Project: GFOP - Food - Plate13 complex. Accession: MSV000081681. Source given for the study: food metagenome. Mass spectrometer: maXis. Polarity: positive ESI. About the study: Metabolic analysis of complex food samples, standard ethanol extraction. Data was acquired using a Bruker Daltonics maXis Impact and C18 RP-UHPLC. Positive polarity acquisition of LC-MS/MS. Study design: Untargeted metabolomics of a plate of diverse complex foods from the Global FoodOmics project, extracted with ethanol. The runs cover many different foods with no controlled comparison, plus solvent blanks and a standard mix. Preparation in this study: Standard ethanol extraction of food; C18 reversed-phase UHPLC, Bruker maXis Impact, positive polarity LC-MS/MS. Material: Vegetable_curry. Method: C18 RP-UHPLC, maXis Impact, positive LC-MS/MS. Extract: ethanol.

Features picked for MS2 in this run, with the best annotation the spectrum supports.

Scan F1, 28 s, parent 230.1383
Large, >40%: m/z 85.0293 [C4H5O2+ (C7H15NO2 lost)]
Medium, 10-40%: m/z 142.0859 [C7H12NO2+ (C4H8O2 lost)],144.1008 [C7H14NO2+ (C4H6O2 lost)],171.0647 [C8H11O4+ (C3H9N lost)]
Small, <10%: m/z 69.0345,70.0667,84.0459,84.0808 [C5H10N+ (C6H10O4 lost)],86.0338,110.0702,112.0761,114.0634,116.0698,118.0853,127.0317,129.0761,130.0865,136.0735,140.0719,143.0941,153.0883,172.0652,179.0288,188.0818,189.0082,193.0983,207.0241,230.1374 [precursor]
ID: CAR 4:1, C11H19NO4, [M+H]+; acylcarnitine by its class-specific fragments.

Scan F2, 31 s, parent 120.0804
Large, >40%: m/z 103.0542 [C8H7+ (NH3 lost)],105.0449
Medium, 10-40%: m/z 77.0397 [C6H5+ (C2H5N lost)],91.0546 [C7H7+ (CH3N lost)],95.0493,104.0574,118.0647,120.0801 [precursor]
Small, <10%: m/z 78.0447,92.0586,93.0705,96.0520,102.0470,106.0475,117.0585
ID: Ion formula C8H10N+; adduct and structure open.

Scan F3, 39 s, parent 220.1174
Large, >40%: m/z 98.0237 [C4H4NO2+ (C5H14O3 lost)],124.0752 [C7H10NO+ (C2H8O4 lost)]
Medium, 10-40%: m/z 85.0653 [C5H9O+ (C4H9NO4 lost)],90.0558 [C3H8NO2+ (C6H10O3 lost)],95.0496 [C6H7O+ (C3H11NO4 lost)],96.0806 [C6H10N+ (C3H8O5 lost)],116.0343 [C4H6NO3+ (C5H12O2 lost)],142.0851 [C7H12NO2+ (C2H6O3 lost)],184.0952 [C9H14NO3+ (2 H2O lost)],202.1052
Small, <10%: m/z 67.0557,69.0719,70.0295 [C3H4NO+ (C6H14O4 lost)],72.0455 [C3H6NO+ (C6H12O4 lost)],81.0685 [C6H9+ (C3H9NO5 lost)],83.0500 [C5H7O+ (C4H11NO4 lost)],94.0663,96.0508,99.0274,103.0752 [C5H11O2+ (C4H7NO3 lost)],112.0751 [C6H10NO+ (C3H8O4 lost)],113.0594 [C6H9O2+ (C3H9NO3 lost)],125.0773,132.0443,156.1025 [C8H14NO2+ (CH2O2 + H2O lost)],160.0954 [C7H14NO3+ (C2H4O2 lost)],166.0868,220.1201 [precursor]
ID: Level 3: C9H17NO5 | [M+H]+ | pantothenic acid or isomer | CC(C)(CO)C(O)C(=O)NCCC(=O)O. (Organooxygen compounds)

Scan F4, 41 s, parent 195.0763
Large, >40%: m/z 108.0446 [C6H6NO+ (C3H5NO2 lost)]
Medium, 10-40%: m/z 81.0338 [C5H5O+ (C4H6N2O2 lost)],91.0550 [C7H7+ (C2H4N2O3 lost)],120.0448 [C7H6NO+ (C2H5NO2 lost)],135.0426 [C8H7O2+ (CH4N2O lost)],136.0385 [C7H6NO2+ (C2H5NO lost)],136.0715,137.0465
Small, <10%: m/z 92.0489 [C6H6N+ (C3H5NO3 lost)],105.0436 [C6H5N2+ (C3H6O3 lost)],109.0470,109.0760 [C6H9N2+ (C3H2O3 lost)],120.0776,149.0687,151.0387 [C8H7O3+ (CH4N2 lost)]
ID: C9H11N2O3+; most likely C9H10N2O3 as [M+H]+. No structure assigned. Likely class: Benzene and substituted derivatives.
Chance of each structure for C9H10N2O3 [M+H]+: 4-(2-acetylhydrazinyl)benzoic acid, CC(=O)NNc1ccc(C(=O)O)cc1: 25%; XK-90, CC(=O)NNc1ccc(O)c(C=O)c1: 6%; [4-(2-acetylhydrazinyl)phenyl] formate, CC(=O)NNc1ccc(OC=O)cc1: 5%; not listed: 64%

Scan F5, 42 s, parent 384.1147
Large, >40%: m/z 252.0719 [C9H10N5O4+ (C5H8O4 lost)]
Medium, 10-40%: m/z 136.0614,162.0765,188.0559,192.0513,206.0664,234.0614
Small, <10%: m/z 148.0610,163.0780,189.0583,193.0545,207.0677,216.0508,235.0626,253.0741,254.0767,384.1144 [precursor]
ID: Putatively S-N6-succinyladenosine (C14H17N5O8, [M+H]+): n1cnc(NC(CC(=O)O)C(=O)O)c2ncn(C3OC(CO)C(O)C3O)c12. Class: Nucleosides, nucleotides, and analogues > Purine nucleosides.
